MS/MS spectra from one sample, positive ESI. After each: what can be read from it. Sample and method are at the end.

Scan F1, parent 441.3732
strong (>30%): 81.0702 [C6H9+] 95.0856 [C7H11+] 107.0858 [C8H11+] 109.1012 [C8H13+] 121.1011 [C9H13+] 123.1167 [C9H15+] 133.1015 [C10H13+] 135.1169 [C10H15+] 137.1326 [C10H17+] 147.1165 [C11H15+] 149.1325 [C11H17+] 405.3531 [C30H45+ loss of 2 H2O] 423.3678 441.3795
medium (5-30%): 69.0703 [C5H9+] 119.0857 [C9H11+] 163.1483 [C12H19+] 173.1326 [C13H17+] 175.1483 [C13H19+] 177.1641 [C13H21+] 191.1792 [C14H23+] 221.1900
Which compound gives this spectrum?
Putatively 22-Hydoxy-2-hopen-1-one (C30H48O2, [M+H]+): CC(C)(O)C1CCC2(C)C1CCC1(C)C2CCC2C3(C)C(=O)C=CC(C)(C)C3CCC21C. Retention time: 399 s.

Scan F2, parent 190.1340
strong (>30%): 190.1339 [precursor]
medium (5-30%): 148.0873 [C8H10N3+ loss of C3H6] 173.1077 [C11H13N2+ loss of NH3]
weak (<5%): 57.0786 107.0605 [C6H7N2+ loss of C5H9N] 108.0552 [C5H6N3+ loss of C6H10] 108.0805 [C7H10N+ loss of C4H6N2] 132.0804 [C9H10N+ loss of C2H6N2] 149.0708 149.0815 149.1073 [C9H13N2+ loss of C2H3N] 149.9307 150.1151 [C9H14N2+•] 173.0820 175.1108 [C10H13N3+•]
Best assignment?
Tentative composition C11H16N3+. Retention time: 612 s.

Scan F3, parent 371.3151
strong (>30%): 101.0598 [C5H9O2+] 111.0441 [C6H7O2+] 129.0546 [C6H9O3+] 147.0654 [C6H11O4+]
medium (5-30%): 50.0616 57.0704 [C4H9+] 57.9679 59.0564 71.0448 71.0858 [C5H11+] 79.9749 255.8736
Annotation?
Formula C22H42O4, ion [M+H]+. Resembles Di(2-ethylhexyl) adipate (CCCCC(CC)COC(=O)CCCCC(=O)OCC(CC)CCCC) but not peak for peak; possibly an isomer. Retention time: 434 s.

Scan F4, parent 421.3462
strong (>30%): 173.1327 [C13H17+] 217.1589 [C15H21O+]
medium (5-30%): 95.0856 [C7H11+] 107.0857 [C8H11+] 109.1014 [C8H13+] 119.0856 [C9H11+] 121.1013 [C9H13+] 147.1169 [C11H15+] 159.1170 [C12H15+] 174.1400 175.1480 [C13H19+] 191.1792 [C14H23+] 199.1484 [C15H19+] 421.3462 [precursor]
weak (<5%): 133.1014 135.1169 [C10H15+] 161.0963 161.1329 [C12H17+] 171.1173 203.1797 [C15H23+] 217.1945 [C16H25+] 231.1743 [C16H23O+]
Best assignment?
The ion is C30H45O+. Retention time: 449 s.

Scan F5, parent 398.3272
strong (>30%): 380.3154 [C23H42NO3+ loss of H2O]
medium (5-30%): 77.8996 81.0701 [C6H9+] 95.0857 [C7H11+] 98.0600 [C5H8NO+] 99.0443 [C5H7O2+] 140.0704 [C7H10NO2+] 213.2710 338.0112 350.3073 388.9145
Identity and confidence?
The ion is C23H44NO4+. Retention time: 402 s.

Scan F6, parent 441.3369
strong (>30%): 69.0701 [C5H9+] 81.0700 [C6H9+] 95.0855 [C7H11+] 107.0856 [C8H11+] 109.1013 [C8H13+] 121.1012 [C9H13+] 123.1168 [C9H15+] 133.1010 [C10H13+] 135.1166 [C10H15+] 137.1323 [C10H17+] 147.1169 [C11H15+] 149.1323 [C11H17+] 405.3549 423.3693
medium (5-30%): 119.0857 [C9H11+] 161.1326 [C12H17+] 163.1480 [C12H19+] 175.1482 [C13H19+] 191.1795 [C14H23+] 203.1795 [C15H23+] 219.1749 [C15H23O+] 231.2104 [C17H27+]
Which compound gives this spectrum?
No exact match. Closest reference: Beta-Boswellic acid, CC1CCC2(C)CCC3(C)C(=CCC4C5(C)CCC(O)C(C)(C(=O)O)C5CCC43C)C2C1C ([M+H-H2O]+ 439.3571), shifted by +1.9793 (+O -CH2). Ion formula C29H45O3+. The formula is firmer than the structure. Retention time: 398 s.

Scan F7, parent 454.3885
strong (>30%): 436.3791 [C27H50NO3+ loss of H2O]
medium (5-30%): 95.0852 [C7H11+] 154.1227 [C9H16NO+] 155.1068 [C9H15O2+] 196.1333 [C11H18NO2+] 351.1869 406.3674 [C26H48NO2+ loss of CH4O2] 418.3669 [C27H48NO2+ loss of 2 H2O] 454.3871 [precursor]
weak (<5%): 254.2961 282.8239
What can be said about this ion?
The ion is C27H52NO4+. Retention time: 446 s.

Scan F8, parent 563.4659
strong (>30%): 209.1174 [C12H17O3+] 237.1124 [C13H17O4+]
medium (5-30%): 111.0439 [C6H7O2+] 153.0547 [C8H9O3+] 181.0497 [C9H9O4+] 293.1748 [C17H25O4+] 330.0078 353.1537
weak (<5%): 72.9877
Identity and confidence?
Ion C35H63O5+, likely [M+H]+ of C35H62O5; structure open. Retention time: 490 s.

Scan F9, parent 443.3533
strong (>30%): 57.0704 [C4H9+] 69.0702 [C5H9+] 71.0858 [C5H11+] 81.0701 [C6H9+] 83.0858 [C6H11+] 85.1012 95.0857 [C7H11+] 107.0855 [C8H11+] 109.1017 [C8H13+] 123.1167 [C9H15+] 133.1013 [C10H13+] 135.1168 [C10H15+] 145.1015 [C11H13+] 149.1322 [C11H17+] 189.0914 [C12H13O2+] 425.3407 [C29H45O2+ loss of H2O]
medium (5-30%): 97.1010 [C7H13+] 119.0856 [C9H11+] 147.1168 [C11H15+] 159.1170 [C12H15+] 161.1321 [C12H17+] 173.1325 [C13H17+]
Identity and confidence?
Level 3: related to the [M+H-H2O]+ ion of 7alpha-Hydroxycholesterol, CC(C)CCCC(C)C1CCC2C3C(O)C=C4CC(O)CCC4(C)C3CCC12C, with +C2H2O2 (+58.0055 Da). Ion formula C29H47O3+. The formula is firmer than the structure. Retention time: 391 s.

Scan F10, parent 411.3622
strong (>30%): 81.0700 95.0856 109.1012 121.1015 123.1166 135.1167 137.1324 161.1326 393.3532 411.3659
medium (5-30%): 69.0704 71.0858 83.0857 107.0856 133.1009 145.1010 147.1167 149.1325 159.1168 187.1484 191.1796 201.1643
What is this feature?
Unknown. Retention time: 409 s.

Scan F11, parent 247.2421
strong (>30%): 95.0857 [C7H11+] 121.1013 [C9H13+] 135.1169 [C10H15+] 149.1325 [C11H17+ loss of C7H14] 247.2425 [precursor]
medium (5-30%): 55.0548 [C4H7+] 57.0705 [C4H9+] 67.0546 [C5H7+] 69.0702 [C5H9+] 79.0544 [C6H7+] 81.0701 [C6H9+] 83.0858 [C6H11+] 93.0700 [C7H9+] 97.1013 [C7H13+] 107.0857 [C8H11+] 109.1012 [C8H13+] 123.1169 [C9H15+] 137.1324 [C10H17+] 163.1483 [C12H19+ loss of C6H12] 177.1640 [C13H21+ loss of C5H10] 191.1794 [C14H23+ loss of C4H8]
weak (<5%): 151.1482 [C11H19+ loss of C7H12]
What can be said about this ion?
The ion is C18H31+. Retention time: 407 s.

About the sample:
Organism: Homo sapiens
Acquired on: Q Exactive
Preparation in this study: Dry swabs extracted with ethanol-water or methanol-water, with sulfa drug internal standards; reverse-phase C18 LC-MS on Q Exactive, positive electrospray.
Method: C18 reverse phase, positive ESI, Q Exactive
Material: skin swab
Extract: ethanol-water (1:1)
Treatment: bacteriophage therapy with antibiotics
Clinical group: Staphylococcus aureus device infection
Time: day 14
Study: Bacteriophage
